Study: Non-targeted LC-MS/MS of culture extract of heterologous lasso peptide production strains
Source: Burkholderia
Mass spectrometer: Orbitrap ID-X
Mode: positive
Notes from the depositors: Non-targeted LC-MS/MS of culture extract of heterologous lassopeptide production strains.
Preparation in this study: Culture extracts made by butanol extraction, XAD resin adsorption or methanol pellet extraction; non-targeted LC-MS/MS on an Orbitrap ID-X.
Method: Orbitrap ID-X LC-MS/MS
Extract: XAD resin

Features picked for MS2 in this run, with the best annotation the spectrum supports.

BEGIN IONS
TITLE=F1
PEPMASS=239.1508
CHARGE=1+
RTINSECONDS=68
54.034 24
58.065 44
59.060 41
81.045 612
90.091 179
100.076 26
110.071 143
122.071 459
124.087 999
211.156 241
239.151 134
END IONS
The ion is C11H19N4O2+.
Fragment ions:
- m/z 239.151 C11H19N4O2+ (precursor)
- m/z 211.156 C10H19N4O+
- m/z 124.087 C6H10N3+
- m/z 122.071 C6H8N3+
- m/z 110.071 C5H8N3+
- m/z 90.091 C4H12NO+
- m/z 81.045 C4H5N2+
- m/z 59.060 C2H7N2+
- m/z 58.065 C3H8N+

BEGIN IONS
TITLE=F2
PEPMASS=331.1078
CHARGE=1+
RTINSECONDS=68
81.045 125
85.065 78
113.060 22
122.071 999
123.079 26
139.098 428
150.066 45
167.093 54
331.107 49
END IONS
C12H19N4O5S+; most likely C12H18N4O5S as [M+H]+. No structure assigned.
Ranked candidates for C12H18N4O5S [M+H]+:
- 34% CC(=C(CCO)S(=O)(=O)O)N(C=O)Cc1cnc(C)nc1N
- 66% something else
Fragment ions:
- m/z 331.107 C12H19N4O5S+ (precursor)
- m/z 167.093 C7H11N4O+
- m/z 150.066 C7H8N3O+
- m/z 139.098 C6H11N4+
- m/z 122.071 C6H8N3+
- m/z 85.065 C5H9O+
- m/z 81.045 C4H5N2+

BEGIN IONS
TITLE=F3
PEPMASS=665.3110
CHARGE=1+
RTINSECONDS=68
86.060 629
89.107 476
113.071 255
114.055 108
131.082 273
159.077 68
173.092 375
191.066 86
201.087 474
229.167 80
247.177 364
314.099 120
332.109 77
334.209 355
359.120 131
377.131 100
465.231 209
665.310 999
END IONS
C25H45N8O13+; most likely C25H44N8O13 as [M+H]+. No structure assigned.
Fragment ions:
- m/z 665.310 C25H45N8O13+ (precursor)
- m/z 465.231 C17H33N6O9+
- m/z 377.131 C13H21N4O9+
- m/z 334.209 C13H28N5O5+
- m/z 332.109 C12H18N3O8+
- m/z 247.177 C10H23N4O3+
- m/z 229.167 C10H21N4O2+
- m/z 201.087 C8H13N2O4+
- m/z 191.066 C6H11N2O5+
- m/z 173.092 C7H13N2O3+
- m/z 159.077 C6H11N2O3+
- m/z 131.082 C5H11N2O2+
- m/z 114.055 C5H8NO2+
- m/z 113.071 C5H9N2O+
- m/z 89.107 C4H13N2+
- m/z 86.060 C4H8NO+

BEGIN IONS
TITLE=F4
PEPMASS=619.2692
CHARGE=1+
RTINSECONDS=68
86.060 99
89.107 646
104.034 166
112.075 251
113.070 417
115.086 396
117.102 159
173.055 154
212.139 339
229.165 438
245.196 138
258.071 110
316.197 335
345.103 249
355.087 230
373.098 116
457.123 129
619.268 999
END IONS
The ion is C23H39N8O12+. Another ion of the same compound would help confirm this.
Fragment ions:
- m/z 619.268 C23H39N8O12+ (precursor)
- m/z 355.087 C12H19O12+
- m/z 316.197 C11H24N8O3+•
- m/z 212.139 C10H18N3O2+
- m/z 117.102 C5H13N2O+
- m/z 115.086 C5H11N2O+
- m/z 113.070 C5H9N2O+
- m/z 112.075 C6H10NO+
- m/z 104.034 C3H6NO3+
- m/z 89.107 C4H13N2+
- m/z 86.060 C4H8NO+

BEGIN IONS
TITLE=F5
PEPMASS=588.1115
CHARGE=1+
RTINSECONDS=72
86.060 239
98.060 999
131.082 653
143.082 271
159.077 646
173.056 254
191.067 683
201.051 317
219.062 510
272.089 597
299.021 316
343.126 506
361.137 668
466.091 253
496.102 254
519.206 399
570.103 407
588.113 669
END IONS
Formula C21H20F3N7O8S ([M+H]+), rings plus double bonds: 14. No structure assigned.
Fragment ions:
- m/z 588.113 C21H21F3N7O8S+ (precursor)
- m/z 570.103 C21H19F3N7O7S+
- m/z 159.077 C6H11N2O3+
- m/z 143.082 C6H11N2O2+
- m/z 131.082 C5H11N2O2+
- m/z 98.060 C5H8NO+
- m/z 86.060 C4H8NO+

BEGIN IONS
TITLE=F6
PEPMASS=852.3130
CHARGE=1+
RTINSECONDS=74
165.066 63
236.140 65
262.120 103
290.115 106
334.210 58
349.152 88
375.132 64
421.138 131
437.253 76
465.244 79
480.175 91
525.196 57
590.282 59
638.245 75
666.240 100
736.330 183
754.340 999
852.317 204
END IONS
Not annotated.

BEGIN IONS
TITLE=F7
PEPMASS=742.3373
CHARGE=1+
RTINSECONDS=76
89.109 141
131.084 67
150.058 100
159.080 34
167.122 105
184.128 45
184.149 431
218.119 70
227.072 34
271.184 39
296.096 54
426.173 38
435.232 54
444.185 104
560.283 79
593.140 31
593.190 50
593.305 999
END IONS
No confident match or formula.

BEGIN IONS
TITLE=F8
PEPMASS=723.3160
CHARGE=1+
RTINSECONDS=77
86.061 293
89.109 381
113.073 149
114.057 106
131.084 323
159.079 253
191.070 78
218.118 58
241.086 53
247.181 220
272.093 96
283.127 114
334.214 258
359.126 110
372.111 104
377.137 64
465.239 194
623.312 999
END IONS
No annotation.

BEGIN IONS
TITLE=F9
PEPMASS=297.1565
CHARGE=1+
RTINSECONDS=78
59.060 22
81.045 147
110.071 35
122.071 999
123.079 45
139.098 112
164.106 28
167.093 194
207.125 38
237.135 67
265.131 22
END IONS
The ion is C13H21N4O4+. Another ion of the same compound would help confirm this.
Fragment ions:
- m/z 237.135 C11H17N4O2+
- m/z 167.093 C7H11N4O+
- m/z 139.098 C6H11N4+
- m/z 122.071 C6H8N3+
- m/z 81.045 C4H5N2+

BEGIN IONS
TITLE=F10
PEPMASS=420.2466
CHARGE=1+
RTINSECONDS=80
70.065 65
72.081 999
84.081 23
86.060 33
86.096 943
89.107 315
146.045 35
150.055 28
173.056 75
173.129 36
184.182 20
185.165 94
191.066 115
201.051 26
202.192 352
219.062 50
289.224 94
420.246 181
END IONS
C17H34N5O7+; most likely C17H33N5O7 as [M+H]+. No structure assigned.
Fragment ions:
- m/z 420.246 C17H34N5O7+ (precursor)
- m/z 289.224 C13H29N4O3+
- m/z 219.062 C7H11N2O6+
- m/z 202.192 C10H24N3O+
- m/z 191.066 C6H11N2O5+
- m/z 185.165 C10H21N2O+
- m/z 173.056 C6H9N2O4+
- m/z 89.107 C4H13N2+
- m/z 86.096 C5H12N+
- m/z 72.081 C4H10N+
- m/z 70.065 C4H8N+

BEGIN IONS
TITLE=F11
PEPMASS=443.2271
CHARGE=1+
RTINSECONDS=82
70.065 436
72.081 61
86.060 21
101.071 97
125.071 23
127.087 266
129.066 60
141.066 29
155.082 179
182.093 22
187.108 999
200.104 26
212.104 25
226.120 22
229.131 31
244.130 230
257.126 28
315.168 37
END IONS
C18H31N6O7+; most likely C18H30N6O7 as [M+H]+. No structure assigned. Likely class: Polypeptides.
Fragment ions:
- m/z 187.108 C8H15N2O3+
- m/z 155.082 C7H11N2O2+
- m/z 129.066 C5H9N2O2+
- m/z 127.087 C6H11N2O+
- m/z 101.071 C4H9N2O+
- m/z 72.081 C4H10N+
- m/z 70.065 C4H8N+

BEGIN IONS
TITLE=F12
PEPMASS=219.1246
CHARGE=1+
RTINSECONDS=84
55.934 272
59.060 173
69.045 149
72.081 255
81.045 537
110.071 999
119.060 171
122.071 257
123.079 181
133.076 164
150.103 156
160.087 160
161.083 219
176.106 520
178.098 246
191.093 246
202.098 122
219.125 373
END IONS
Best ion formula, uncertain: C11H15N4O+.
Fragment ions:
- m/z 219.125 C11H15N4O+ (precursor)
- m/z 202.098 C11H12N3O+
- m/z 191.093 C9H11N4O+
- m/z 178.098 C9H12N3O+
- m/z 161.083 C8H9N4+
- m/z 160.087 C9H10N3+
- m/z 150.103 C8H12N3+
- m/z 123.079 C6H9N3+•
- m/z 122.071 C6H8N3+
- m/z 119.060 C7H7N2+
- m/z 110.071 C5H8N3+
- m/z 81.045 C4H5N2+
- m/z 72.081 C4H10N+
- m/z 69.045 C3H5N2+
- m/z 59.060 C2H7N2+

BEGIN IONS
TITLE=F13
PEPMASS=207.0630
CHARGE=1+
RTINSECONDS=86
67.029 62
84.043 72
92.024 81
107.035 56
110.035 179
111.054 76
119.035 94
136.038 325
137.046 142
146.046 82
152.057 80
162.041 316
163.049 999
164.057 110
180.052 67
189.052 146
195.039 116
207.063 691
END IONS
C7H7N6O2+; most likely C7H6N6O2 as [M+H]+. No structure assigned.
Fragment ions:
- m/z 207.063 C7H7N6O2+ (precursor)
- m/z 189.052 C7H5N6O+
- m/z 180.052 C6H6N5O2+
- m/z 164.057 C6H6N5O+
- m/z 163.049 C6H5N5O+•
- m/z 162.041 C6H4N5O+
- m/z 152.057 C5H6N5O+
- m/z 146.046 C6H4N5+
- m/z 137.046 C5H5N4O+
- m/z 136.038 C5H4N4O+•
- m/z 119.035 C5H3N4+
- m/z 110.035 C4H4N3O+
- m/z 107.035 C4H3N4+
- m/z 92.024 C4H2N3+
- m/z 67.029 C3H3N2+

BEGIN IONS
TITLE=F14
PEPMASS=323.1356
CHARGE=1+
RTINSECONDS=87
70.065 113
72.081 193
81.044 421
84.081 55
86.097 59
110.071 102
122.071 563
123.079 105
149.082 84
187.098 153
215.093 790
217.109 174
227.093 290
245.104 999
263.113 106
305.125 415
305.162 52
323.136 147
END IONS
The ion is C14H19N4O5+.
Fragment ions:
- m/z 323.136 C14H19N4O5+ (precursor)
- m/z 305.125 C14H17N4O4+
- m/z 263.113 C12H15N4O3+
- m/z 245.104 C12H13N4O2+
- m/z 227.093 C12H11N4O+
- m/z 217.109 C11H13N4O+
- m/z 215.093 C11H11N4O+
- m/z 187.098 C10H11N4+
- m/z 149.082 C7H9N4+
- m/z 123.079 C6H9N3+•
- m/z 122.071 C6H8N3+
- m/z 110.071 C5H8N3+
- m/z 86.097 C5H12N+
- m/z 84.081 C5H10N+
- m/z 81.044 C4H5N2+
- m/z 72.081 C4H10N+
- m/z 70.065 C4H8N+

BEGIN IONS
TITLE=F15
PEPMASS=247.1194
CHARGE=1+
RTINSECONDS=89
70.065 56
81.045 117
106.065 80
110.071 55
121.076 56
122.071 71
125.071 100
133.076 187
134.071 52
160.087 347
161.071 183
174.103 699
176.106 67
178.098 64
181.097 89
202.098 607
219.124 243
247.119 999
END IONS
C12H15N4O2+; most likely C12H14N4O2 as [M+H]+. No structure assigned.
Fragment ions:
- m/z 247.119 C12H15N4O2+ (precursor)
- m/z 219.124 C11H15N4O+
- m/z 202.098 C11H12N3O+
- m/z 181.097 C9H13N2O2+
- m/z 178.098 C9H12N3O+
- m/z 174.103 C10H12N3+
- m/z 161.071 C9H9N2O+
- m/z 160.087 C9H10N3+
- m/z 134.071 C7H8N3+
- m/z 125.071 C6H9N2O+
- m/z 122.071 C6H8N3+
- m/z 121.076 C7H9N2+
- m/z 110.071 C5H8N3+
- m/z 106.065 C7H8N+
- m/z 81.045 C4H5N2+
- m/z 70.065 C4H8N+

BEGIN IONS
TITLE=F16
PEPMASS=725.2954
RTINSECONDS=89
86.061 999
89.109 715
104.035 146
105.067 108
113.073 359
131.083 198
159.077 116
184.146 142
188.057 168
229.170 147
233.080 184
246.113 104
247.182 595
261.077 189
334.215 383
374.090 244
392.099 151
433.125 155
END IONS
No confident match or formula.

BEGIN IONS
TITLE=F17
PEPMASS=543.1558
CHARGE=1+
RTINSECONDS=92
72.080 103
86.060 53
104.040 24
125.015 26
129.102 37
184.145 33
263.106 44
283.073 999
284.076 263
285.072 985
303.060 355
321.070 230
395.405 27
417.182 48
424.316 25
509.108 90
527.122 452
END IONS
C20H32N4NaO8S2+; most likely C10H16N2O4S as [2M+Na]+. No structure assigned. Another ion of the same compound would help confirm this.
Fragment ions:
- m/z 263.106 C10H19N2O4S+
- m/z 86.060 C4H8NO+
- m/z 72.080 C4H10N+

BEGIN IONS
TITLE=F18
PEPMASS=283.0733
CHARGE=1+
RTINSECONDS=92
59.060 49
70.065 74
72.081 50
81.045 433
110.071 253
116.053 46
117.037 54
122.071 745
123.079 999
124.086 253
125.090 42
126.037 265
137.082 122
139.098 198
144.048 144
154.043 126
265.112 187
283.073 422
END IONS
C10H16N2NaO4S+; most likely C10H16N2O4S as [M+Na]+. No structure assigned. Likely class: Biotin and derivatives. Another ion of the same compound would help confirm this.
Fragment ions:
- m/z 283.073 C10H16N2NaO4S+ (precursor)
- m/z 144.048 C6H10NOS+
- m/z 126.037 C6H8NS+
- m/z 123.079 C6H12NaO+
- m/z 117.037 C5H9OS+
- m/z 116.053 C5H10NS+
- m/z 81.045 C4H5N2+
- m/z 72.081 C4H10N+
- m/z 70.065 C4H8N+
- m/z 59.060 C2H7N2+

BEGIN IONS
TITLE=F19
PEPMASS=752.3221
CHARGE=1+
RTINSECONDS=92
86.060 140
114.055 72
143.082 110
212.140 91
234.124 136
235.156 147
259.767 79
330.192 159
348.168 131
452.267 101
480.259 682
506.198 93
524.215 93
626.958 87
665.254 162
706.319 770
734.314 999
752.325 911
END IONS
Formula C34H44F3N7O9 ([M+H]+), rings plus double bonds: 15. No structure assigned.
Fragment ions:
- m/z 752.325 C34H45F3N7O9+ (precursor)
- m/z 734.314 C34H43F3N7O8+
- m/z 706.319 C33H43F3N7O7+
- m/z 665.254 C30H36F3N6O8+
- m/z 143.082 C6H11N2O2+
- m/z 114.055 C5H8NO2+
- m/z 86.060 C4H8NO+

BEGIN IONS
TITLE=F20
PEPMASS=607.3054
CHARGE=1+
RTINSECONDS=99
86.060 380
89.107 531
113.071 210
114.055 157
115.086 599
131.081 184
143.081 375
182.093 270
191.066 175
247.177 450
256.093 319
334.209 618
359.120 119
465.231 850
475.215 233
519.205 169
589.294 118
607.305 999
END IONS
C23H43N8O11+; most likely C23H42N8O11 as [M+H]+. No structure assigned. Likely class: Carboxylic acids and derivatives.
Ranked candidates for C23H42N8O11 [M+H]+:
- 13% NCCCCNC(=O)C(CCCN(O)C=O)NC(=O)C(CO)NC(=O)C(NC(=O)C(CCCN)NC=O)C(O)C(=O)O (in silico)
- 87% something else
Fragment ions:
- m/z 607.305 C23H43N8O11+ (precursor)
- m/z 589.294 C23H41N8O10+
- m/z 519.205 C19H31N6O11+
- m/z 475.215 C18H31N6O9+
- m/z 465.231 C17H33N6O9+
- m/z 359.120 C13H19N4O8+
- m/z 334.209 C13H28N5O5+
- m/z 256.093 C10H14N3O5+
- m/z 247.177 C10H23N4O3+
- m/z 191.066 C6H11N2O5+
- m/z 182.093 C8H12N3O2+
- m/z 143.081 C6H11N2O2+
- m/z 131.081 C5H11N2O2+
- m/z 115.086 C5H11N2O+
- m/z 114.055 C5H8NO2+
- m/z 113.071 C5H9N2O+
- m/z 89.107 C4H13N2+
- m/z 86.060 C4H8NO+

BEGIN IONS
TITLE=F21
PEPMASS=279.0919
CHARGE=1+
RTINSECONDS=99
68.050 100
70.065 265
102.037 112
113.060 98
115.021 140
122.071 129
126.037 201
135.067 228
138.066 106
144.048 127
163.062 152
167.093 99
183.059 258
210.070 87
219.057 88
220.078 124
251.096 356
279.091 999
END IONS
Best ion formula, uncertain: C12H15N4O2S+.
Fragment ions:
- m/z 279.091 C12H15N4O2S+ (precursor)
- m/z 251.096 C11H15N4OS+
- m/z 210.070 C9H12N3OS+
- m/z 183.059 C8H11N2OS+
- m/z 167.093 C7H11N4O+
- m/z 163.062 C7H7N4O+
- m/z 144.048 C6H10NOS+
- m/z 138.066 C6H8N3O+
- m/z 135.067 C6H7N4+
- m/z 126.037 C6H8NS+
- m/z 122.071 C6H8N3+
- m/z 115.021 C5H7OS+
- m/z 113.060 C6H9O2+
- m/z 102.037 C4H8NS+
- m/z 70.065 C4H8N+
- m/z 68.050 C4H6N+

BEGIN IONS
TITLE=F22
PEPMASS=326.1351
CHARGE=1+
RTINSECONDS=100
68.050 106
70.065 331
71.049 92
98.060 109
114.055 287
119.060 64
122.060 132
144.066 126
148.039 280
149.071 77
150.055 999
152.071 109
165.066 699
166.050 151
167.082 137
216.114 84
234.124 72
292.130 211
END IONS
C14H20N3O6+; most likely C14H19N3O6 as [M+H]+. No structure assigned.
Fragment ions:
- m/z 234.124 C12H16N3O2+
- m/z 216.114 C12H14N3O+
- m/z 167.082 C8H11N2O2+
- m/z 166.050 C8H8NO3+
- m/z 165.066 C8H9N2O2+
- m/z 152.071 C8H10NO2+
- m/z 150.055 C8H8NO2+
- m/z 149.071 C8H9N2O+
- m/z 148.039 C8H6NO2+
- m/z 144.066 C6H10NO3+
- m/z 122.060 C7H8NO+
- m/z 119.060 C7H7N2+
- m/z 114.055 C5H8NO2+
- m/z 98.060 C5H8NO+
- m/z 71.049 C4H7O+
- m/z 70.065 C4H8N+
- m/z 68.050 C4H6N+

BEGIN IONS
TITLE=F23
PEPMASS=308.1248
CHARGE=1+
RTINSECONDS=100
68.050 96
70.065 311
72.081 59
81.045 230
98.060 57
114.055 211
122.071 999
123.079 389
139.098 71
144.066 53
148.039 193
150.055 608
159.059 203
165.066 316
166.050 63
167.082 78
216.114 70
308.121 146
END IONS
Best ion formula, uncertain: C14H18N3O5+. Another ion of the same compound would help confirm this.
Fragment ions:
- m/z 308.121 C14H18N3O5+ (precursor)
- m/z 216.114 C12H14N3O+
- m/z 167.082 C8H11N2O2+
- m/z 166.050 C8H8NO3+
- m/z 165.066 C8H9N2O2+
- m/z 150.055 C8H8NO2+
- m/z 148.039 C8H6NO2+
- m/z 144.066 C6H10NO3+
- m/z 123.079 C6H9N3+•
- m/z 122.071 C6H8N3+
- m/z 114.055 C5H8NO2+
- m/z 98.060 C5H8NO+
- m/z 81.045 C4H5N2+
- m/z 72.081 C4H10N+
- m/z 70.065 C4H8N+
- m/z 68.050 C4H6N+

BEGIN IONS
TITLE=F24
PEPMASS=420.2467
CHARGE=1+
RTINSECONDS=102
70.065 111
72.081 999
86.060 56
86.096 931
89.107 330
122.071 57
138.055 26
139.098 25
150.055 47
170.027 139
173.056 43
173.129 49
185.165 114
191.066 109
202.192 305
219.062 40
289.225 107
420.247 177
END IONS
C17H34N5O7+; most likely C17H33N5O7 as [M+H]+. No structure assigned.
Fragment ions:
- m/z 420.247 C17H34N5O7+ (precursor)
- m/z 219.062 C7H11N2O6+
- m/z 202.192 C10H24N3O+
- m/z 191.066 C6H11N2O5+
- m/z 185.165 C10H21N2O+
- m/z 173.129 C8H17N2O2+
- m/z 173.056 C6H9N2O4+
- m/z 150.055 C8H8NO2+
- m/z 122.071 C6H8N3+
- m/z 89.107 C4H13N2+
- m/z 86.096 C5H12N+
- m/z 86.060 C4H8NO+
- m/z 72.081 C4H10N+
- m/z 70.065 C4H8N+

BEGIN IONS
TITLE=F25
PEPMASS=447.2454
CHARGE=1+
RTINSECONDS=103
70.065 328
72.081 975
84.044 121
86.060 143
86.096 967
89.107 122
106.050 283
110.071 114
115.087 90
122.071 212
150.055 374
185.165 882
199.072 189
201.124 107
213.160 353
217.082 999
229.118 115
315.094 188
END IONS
C19H35N4O8+; most likely C19H34N4O8 as [M+H]+. No structure assigned.
Ranked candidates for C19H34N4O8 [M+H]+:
- 19% CCC(C)C(N)C(=O)NC(C(=O)NC(CCC(=O)O)C(=O)NC(CO)C(=O)O)C(C)C (in silico)
- 81% something else
Fragment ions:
- m/z 315.094 C13H17NO8+•
- m/z 229.118 C10H17N2O4+
- m/z 217.082 C8H13N2O5+
- m/z 213.160 C11H21N2O2+
- m/z 201.124 C9H17N2O3+
- m/z 199.072 C8H11N2O4+
- m/z 185.165 C10H21N2O+
- m/z 150.055 C8H8NO2+
- m/z 122.071 C6H8N3+
- m/z 115.087 C5H11N2O+
- m/z 110.071 C5H8N3+
- m/z 106.050 C3H8NO3+
- m/z 89.107 C4H13N2+
- m/z 86.096 C5H12N+
- m/z 86.060 C4H8NO+
- m/z 84.044 C4H6NO+
- m/z 72.081 C4H10N+
- m/z 70.065 C4H8N+

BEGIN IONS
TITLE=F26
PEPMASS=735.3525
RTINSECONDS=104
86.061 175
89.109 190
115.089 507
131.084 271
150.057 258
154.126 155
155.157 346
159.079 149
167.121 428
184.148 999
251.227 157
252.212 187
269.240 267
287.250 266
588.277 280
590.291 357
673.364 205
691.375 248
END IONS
Not annotated.

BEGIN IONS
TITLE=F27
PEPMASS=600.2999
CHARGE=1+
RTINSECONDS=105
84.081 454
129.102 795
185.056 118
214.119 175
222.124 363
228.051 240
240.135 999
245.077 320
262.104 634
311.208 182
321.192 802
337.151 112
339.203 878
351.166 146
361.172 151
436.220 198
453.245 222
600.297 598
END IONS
C25H42N7O10+; most likely C25H41N7O10 as [M+H]+. No structure assigned.
Ranked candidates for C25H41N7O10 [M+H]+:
- 15% CC(C)C(NC(=O)C(CCCCN)NC(=O)C1CCC(=O)N1)C(=O)NC(CC(N)=O)C(=O)NC(CCC(=O)O)C(=O)O (in silico)
- 85% something else
Fragment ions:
- m/z 600.297 C25H42N7O10+ (precursor)
- m/z 436.220 C20H30N5O6+
- m/z 361.172 C14H25N4O7+
- m/z 351.166 C16H23N4O5+
- m/z 339.203 C16H27N4O4+
- m/z 337.151 C15H21N4O5+
- m/z 321.192 C16H25N4O3+
- m/z 311.208 C15H27N4O3+
- m/z 262.104 C9H16N3O6+
- m/z 245.077 C9H13N2O6+
- m/z 240.135 C11H18N3O3+
- m/z 228.051 C9H10NO6+
- m/z 222.124 C11H16N3O2+
- m/z 214.119 C9H16N3O3+
- m/z 185.056 C7H9N2O4+
- m/z 129.102 C6H13N2O+
- m/z 84.081 C5H10N+

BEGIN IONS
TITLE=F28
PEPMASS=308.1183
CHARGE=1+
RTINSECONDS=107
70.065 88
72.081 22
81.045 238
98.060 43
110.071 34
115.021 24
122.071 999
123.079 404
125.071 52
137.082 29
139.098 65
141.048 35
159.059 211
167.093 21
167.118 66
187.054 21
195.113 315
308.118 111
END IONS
The ion is C13H18N5O2S+.
Fragment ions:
- m/z 308.118 C13H18N5O2S+ (precursor)
- m/z 195.113 C10H15N2O2+
- m/z 167.118 C9H15N2O+
- m/z 159.059 C6H11N2OS+
- m/z 139.098 C6H11N4+
- m/z 125.071 C6H9N2O+
- m/z 123.079 C6H9N3+•
- m/z 122.071 C6H8N3+
- m/z 98.060 C5H8NO+
- m/z 81.045 C4H5N2+
- m/z 70.065 C4H8N+

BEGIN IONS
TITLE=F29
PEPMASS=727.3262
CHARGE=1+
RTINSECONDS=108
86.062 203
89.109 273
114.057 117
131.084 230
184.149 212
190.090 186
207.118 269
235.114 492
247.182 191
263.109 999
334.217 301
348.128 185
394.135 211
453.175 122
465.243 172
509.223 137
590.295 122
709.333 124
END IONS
No confident match or formula.
